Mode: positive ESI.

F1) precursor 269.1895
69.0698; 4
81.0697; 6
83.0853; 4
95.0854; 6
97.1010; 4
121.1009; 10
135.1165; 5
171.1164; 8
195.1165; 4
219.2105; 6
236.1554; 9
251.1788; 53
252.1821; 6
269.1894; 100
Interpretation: Composition C19H25O+; not identified further. Estimated probability 1.00. tR 7.7 min.
Peak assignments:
269.1894 C19H25O+ precursor
251.1788 C19H23+
236.1554 C18H20+•
195.1165 C15H15+
171.1164 C13H15+
135.1165 C10H15+
97.1010 C7H13+
95.0854 C7H11+
83.0853 C6H11+
81.0697 C6H9+
69.0698 C5H9+

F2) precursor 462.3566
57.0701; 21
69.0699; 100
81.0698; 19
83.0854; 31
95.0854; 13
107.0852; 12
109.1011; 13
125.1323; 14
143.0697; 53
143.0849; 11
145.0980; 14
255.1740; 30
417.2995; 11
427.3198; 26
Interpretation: Likely formula C28H44O4 ([M+NH4]+, ion C28H48NO4+). Estimated probability 0.99. tR 7.8 min.
Peak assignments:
427.3198 C28H43O3+
417.2995 C26H41O4+
143.0849 C11H11+
143.0697 C7H11O3+
125.1323 C9H17+
109.1011 C8H13+
107.0852 C8H11+
95.0854 C7H11+
83.0854 C6H11+
81.0698 C6H9+
69.0699 C5H9+
57.0701 C4H9+
Possible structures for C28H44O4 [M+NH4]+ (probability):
3beta,5alpha,9alpha-trihydroxyergosta-7,22-dien-6-one, CC(C)C(C)C=CC(C)C1CCC2C3=CC(=O)C4(O)CC(O)CCC4(C)C3(O)CCC21C: 0.26
CC(C)C(C)C=CC(C)C1CCC2C3=CC(O)C45CC(O)CCC4(C)C3(CCC21C)OO5: 0.06
other: 0.68

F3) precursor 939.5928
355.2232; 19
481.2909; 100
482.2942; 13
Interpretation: Likely formula C28H42O5 ([2M+Na]+, ion C56H84NaO10+). Likely class: Prenol lipids. Another ion of the same compound would help confirm this. Estimated probability 0.90. tR 8.0 min.
Peak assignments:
481.2909 C28H42NaO5+
355.2232 C21H32NaO3+

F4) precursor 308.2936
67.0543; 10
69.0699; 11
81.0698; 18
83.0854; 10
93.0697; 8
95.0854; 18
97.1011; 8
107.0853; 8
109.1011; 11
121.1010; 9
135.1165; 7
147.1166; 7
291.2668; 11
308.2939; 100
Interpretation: Composition C20H38NO+; not identified further. Possibly formed in the source. Estimated probability 1.00. tR 8.1 min.
Peak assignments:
308.2939 C20H38NO+ precursor
291.2668 C20H35O+
147.1166 C11H15+
135.1165 C10H15+
109.1011 C8H13+
107.0853 C8H11+
97.1011 C7H13+
95.0854 C7H11+
93.0697 C7H9+
83.0854 C6H11+
81.0698 C6H9+
69.0699 C5H9+
67.0543 C5H7+

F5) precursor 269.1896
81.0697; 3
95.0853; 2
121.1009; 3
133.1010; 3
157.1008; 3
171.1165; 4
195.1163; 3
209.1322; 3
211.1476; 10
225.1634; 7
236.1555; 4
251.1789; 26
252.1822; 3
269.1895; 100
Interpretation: Composition C19H25O+; not identified further. Likely class: Steroids and steroid derivatives. Estimated probability 1.00. tR 8.2 min.
Peak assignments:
269.1895 C19H25O+ precursor
251.1789 C19H23+
236.1555 C18H20+•
225.1634 C17H21+
211.1476 C16H19+
209.1322 C16H17+
195.1163 C15H15+
171.1165 C13H15+
157.1008 C12H13+
133.1010 C10H13+
95.0853 C7H11+
81.0697 C6H9+
Possible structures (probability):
CC12CCC(O)CC1=CCC1=C2CCC2(C)C(=O)CCC12 as [M+H-H2O]+: 0.14
CC12CCC3C(C=CC4=CC=CCC43C)C1CCC2=O as [M+H]+: 0.13
other: 0.73

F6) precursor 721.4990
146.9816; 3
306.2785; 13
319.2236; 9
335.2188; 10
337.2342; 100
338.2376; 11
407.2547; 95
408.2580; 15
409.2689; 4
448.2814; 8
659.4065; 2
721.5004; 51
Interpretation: No confident match or formula. tR 8.4 min.

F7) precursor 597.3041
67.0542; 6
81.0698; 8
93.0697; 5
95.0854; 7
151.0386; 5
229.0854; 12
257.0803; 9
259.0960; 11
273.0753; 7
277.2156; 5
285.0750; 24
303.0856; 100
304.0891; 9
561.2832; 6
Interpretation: Composition C34H45O9+; not identified further. Estimated probability 0.95. tR 8.4 min.
Peak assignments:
561.2832 C34H41O7+
303.0856 C16H15O6+
285.0750 C16H13O5+
277.2156 C18H29O2+
273.0753 C15H13O5+
259.0960 C15H15O4+
257.0803 C15H13O4+
229.0854 C14H13O3+
151.0386 C8H7O3+
95.0854 C7H11+
93.0697 C7H9+
81.0698 C6H9+
67.0542 C5H7+

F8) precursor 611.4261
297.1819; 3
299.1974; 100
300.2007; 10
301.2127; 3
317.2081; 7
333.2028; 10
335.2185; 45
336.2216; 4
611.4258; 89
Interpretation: Composition C36H60NaO6+; not identified further. Another ion of the same compound would help confirm this. Estimated probability 0.91. tR 8.4 min.
Peak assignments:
611.4258 C36H60NaO6+ precursor
335.2185 C18H32NaO4+
333.2028 C18H30NaO4+
317.2081 C18H30NaO3+
299.1974 C18H28NaO2+

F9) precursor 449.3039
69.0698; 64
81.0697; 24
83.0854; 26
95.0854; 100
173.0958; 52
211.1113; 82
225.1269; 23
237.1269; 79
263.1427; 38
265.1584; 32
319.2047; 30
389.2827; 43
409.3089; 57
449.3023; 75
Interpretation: Tentative composition C30H41O3+. Estimated probability 0.63. tR 8.5 min.
Peak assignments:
449.3023 C30H41O3+ precursor
389.2827 C28H37O+
319.2047 C23H27O+
265.1584 C19H21O+
263.1427 C19H19O+
237.1269 C17H17O+
225.1269 C16H17O+
211.1113 C15H15O+
173.0958 C12H13O+
95.0854 C7H11+
83.0854 C6H11+
81.0697 C6H9+
69.0698 C5H9+

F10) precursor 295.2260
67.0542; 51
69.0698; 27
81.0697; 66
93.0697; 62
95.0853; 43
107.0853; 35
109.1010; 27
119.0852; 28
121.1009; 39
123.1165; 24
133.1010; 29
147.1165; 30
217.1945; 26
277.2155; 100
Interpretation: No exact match. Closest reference: FA 18:3 ([M+H-H2O]+ 261.2213), shifted by +34.0055 (+H2O2). Ion formula C18H31O3+. Reads as two hydroxyls across a double bond. The formula is firmer than the structure. tR 8.6 min.
Peak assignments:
277.2155 C18H29O2+
217.1945 C16H25+
147.1165 C11H15+
133.1010 C10H13+
123.1165 C9H15+
119.0852 C9H11+
109.1010 C8H13+
107.0853 C8H11+
95.0853 C7H11+
93.0697 C7H9+
81.0697 C6H9+
69.0698 C5H9+
67.0542 C5H7+

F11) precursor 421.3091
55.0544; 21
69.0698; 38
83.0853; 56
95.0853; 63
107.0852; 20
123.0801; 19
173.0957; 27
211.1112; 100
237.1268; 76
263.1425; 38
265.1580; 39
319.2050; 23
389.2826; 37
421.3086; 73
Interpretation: Tentative composition C29H41O2+. Estimated probability 0.50. tR 8.8 min.
Peak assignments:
421.3086 C29H41O2+ precursor
389.2826 C28H37O+
319.2050 C23H27O+
265.1580 C19H21O+
263.1425 C19H19O+
237.1268 C17H17O+
211.1112 C15H15O+
173.0957 C12H13O+
123.0801 C8H11O+
107.0852 C8H11+
95.0853 C7H11+
83.0853 C6H11+
69.0698 C5H9+
55.0544 C4H7+

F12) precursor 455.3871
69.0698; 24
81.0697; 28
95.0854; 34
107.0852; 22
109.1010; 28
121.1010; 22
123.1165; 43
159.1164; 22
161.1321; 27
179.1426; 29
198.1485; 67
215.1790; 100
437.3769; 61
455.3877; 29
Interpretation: Composition C31H51O2+; not identified further. Estimated probability 0.99. tR 8.8 min.
Peak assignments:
455.3877 C31H51O2+ precursor
437.3769 C31H49O+
215.1790 C16H23+
179.1426 C12H19O+
161.1321 C12H17+
159.1164 C12H15+
123.1165 C9H15+
109.1010 C8H13+
107.0852 C8H11+
95.0854 C7H11+
81.0697 C6H9+
69.0698 C5H9+

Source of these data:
Source: Alternaria
MS platform: Q Exactive
Material: fungal culture extract
Extract: ethyl acetate
Time: 3 weeks
Method: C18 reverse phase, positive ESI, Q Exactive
Dataset: Chemical and Genetic Fungal Diversity
